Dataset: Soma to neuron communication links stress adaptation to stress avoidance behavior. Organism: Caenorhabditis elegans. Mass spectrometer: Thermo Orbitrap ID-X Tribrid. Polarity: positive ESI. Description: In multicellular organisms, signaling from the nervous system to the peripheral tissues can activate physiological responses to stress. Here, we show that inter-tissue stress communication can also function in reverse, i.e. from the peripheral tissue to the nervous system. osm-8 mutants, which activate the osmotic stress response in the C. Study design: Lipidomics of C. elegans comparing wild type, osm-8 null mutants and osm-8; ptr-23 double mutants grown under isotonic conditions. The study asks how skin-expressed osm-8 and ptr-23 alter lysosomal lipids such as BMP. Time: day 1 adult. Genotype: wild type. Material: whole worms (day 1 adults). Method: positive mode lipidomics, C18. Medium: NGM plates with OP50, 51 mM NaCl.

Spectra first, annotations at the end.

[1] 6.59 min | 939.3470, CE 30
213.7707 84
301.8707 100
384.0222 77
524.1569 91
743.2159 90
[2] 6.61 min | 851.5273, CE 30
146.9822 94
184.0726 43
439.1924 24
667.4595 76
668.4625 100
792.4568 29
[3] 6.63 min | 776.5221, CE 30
184.0733 100 C5H15NO4P+
[4] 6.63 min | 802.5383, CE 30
184.0733 100 C5H15NO4P+
[5] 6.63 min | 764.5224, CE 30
184.0732 100 C5H15NO4P+
[6] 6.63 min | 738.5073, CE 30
184.0732 100 C5H15NO4P+
[7] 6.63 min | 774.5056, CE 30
83.0153 26
93.0701 31 C7H9+
119.0850 30 C9H11+
130.8321 27
184.0736 94 C5H15NO4P+
361.2750 49 C26H35N+•
554.1683 30
629.2596 31
645.4869 100 C43H65O4+
[8] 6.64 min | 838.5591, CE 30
146.9823 7
184.0732 100 C5H15NO4P+
524.3143 8 C28H47NO6P+
665.4525 7 C38H66O7P+
666.4557 7
[9] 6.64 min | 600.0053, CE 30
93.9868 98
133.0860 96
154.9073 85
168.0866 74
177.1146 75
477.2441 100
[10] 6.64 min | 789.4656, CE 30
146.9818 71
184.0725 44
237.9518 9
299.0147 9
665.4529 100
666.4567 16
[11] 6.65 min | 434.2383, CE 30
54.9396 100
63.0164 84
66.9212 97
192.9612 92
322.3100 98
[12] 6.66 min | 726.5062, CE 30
184.0732 100 C5H15NO4P+
[13] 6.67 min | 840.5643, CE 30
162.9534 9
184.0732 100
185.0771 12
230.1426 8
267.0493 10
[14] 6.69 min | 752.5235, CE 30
184.0732 100 C5H15NO4P+
185.0764 14
[15] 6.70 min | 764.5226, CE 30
184.0732 100 C5H15NO4P+
185.0766 25
186.0782 8
[16] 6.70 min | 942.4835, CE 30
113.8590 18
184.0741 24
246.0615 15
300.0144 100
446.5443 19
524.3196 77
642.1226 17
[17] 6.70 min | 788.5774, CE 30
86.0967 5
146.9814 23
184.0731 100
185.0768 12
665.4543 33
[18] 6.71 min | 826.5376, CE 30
184.0734 100 C5H15NO4P+
[19] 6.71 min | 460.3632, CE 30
55.9468 5
73.9019 5
95.0851 7 C7H11+
109.1011 6 C8H13+
119.0855 9 C9H11+
159.0648 100 C7H11O4+
258.8077 7
267.2695 6
383.3145 59 C23H43O4+
384.3120 6
[20] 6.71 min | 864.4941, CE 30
162.9559 100 C2H5KO4P+
179.9551 17
184.0734 28
805.4216 51 C45H67KO8P+
806.3974 19
[21] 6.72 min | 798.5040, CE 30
86.0965 8 C5H12N+
146.9819 12 C2H5NaO4P+
184.0731 100
593.4522 6
615.4345 26 C32H65NaO7P+
739.4218 6
[22] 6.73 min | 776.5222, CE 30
184.0732 100 C5H15NO4P+
[23] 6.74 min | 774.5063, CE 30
86.1218 13
146.9825 37 C2H5NaO4P+
184.0733 100
400.0463 13
591.4399 25 C39H59O4+
609.3925 15
633.5150 21
[24] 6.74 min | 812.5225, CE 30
91.0541 41 C7H7+
93.0696 34 C7H9+
95.0856 28 C7H11+
105.0700 34 C8H9+
107.0855 31 C8H11+
109.1013 18 C8H13+
117.0698 36 C9H9+
119.0855 41 C9H11+
121.1012 16 C9H13+
129.0554 11 C6H9O3+
129.0706 12 C10H9+
131.0851 42 C10H11+
133.1013 19 C10H13+
145.1012 33 C11H13+
159.1168 20 C12H15+
170.0576 84 C4H13NO4P+
173.1326 11 C13H17+
184.0731 100 C5H15NO4P+
185.1325 12 C14H17+
201.1643 14 C15H21+
359.2570 49 C23H35O3+
643.4712 88 C43H63O4+
[25] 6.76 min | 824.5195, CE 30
146.9816 67 C2H5NaO4P+
184.0731 27
619.4713 12 C41H63O4+
641.4536 100
642.4564 11
765.4456 21 C43H67NaO8P+
824.5161 11 precursor

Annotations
1 (939.3470): Unknown.
2 (851.5273): No annotation.
3 (776.5221): C44H75NO8P+; most likely C44H74NO8P as [M+H]+. No structure assigned. Estimated probability 0.98.
4 (802.5383): Fragments are those of a phosphatidylcholine. Mass fits PC 38:8, C46H76NO8P, as [M+H]+. Only the total of carbons and double bonds is known.
5 (764.5224): Best ion formula, uncertain: C43H75NO8P+.
6 (738.5073): Composition C41H73NO8P+; not identified further. Class: Glycerophospholipids. Estimated probability 0.99.
7 (774.5056): Level 3: PC 36:8 | C44H72NO8P | [M+H]+. Sum composition; the individual chains are not resolved.
8 (838.5591): Composition C46H81NO10P+; not identified further.
9 (600.0053): Unassigned.
10 (789.4656): Unknown.
11 (434.2383): Not annotated.
12 (726.5062): Composition C40H73NO8P+; not identified further. Class: Glycerophospholipids.
13 (840.5643): Not annotated.
14 (752.5235): [M+H]+ of PC 34:5, C42H74NO8P (rule-based lipid annotation).
15 (764.5226): Composition C43H75NO8P+; not identified further.
16 (942.4835): Not annotated.
17 (788.5774): Not annotated.
18 (826.5376): Lipid PC 40:10 (C48H76NO8P, [M+H]+); chains and positions are not fixed.
19 (460.3632): Composition C25H50NO6+; not identified further. Estimated probability 0.99.
20 (864.4941): Lipid PC 40:10 (C48H76NO8P, [M+K]+); chains and positions are not fixed. Another ion of the same compound would help confirm this. Estimated probability 0.90.
21 (798.5040): Composition C44H74NNaO8P+; not identified further. Estimated probability 0.97.
22 (776.5222): C44H75NO8P+; most likely C44H74NO8P as [M+H]+. No structure assigned.
23 (774.5063): Composition C42H74NNaO8P+; not identified further. Estimated probability 0.96.
24 (812.5225): Composition C47H75NO8P+; not identified further. Class: Glycerophospholipids.
25 (824.5195): C46H76NNaO8P+; most likely C46H76NO8P as [M+Na]+. No structure assigned.
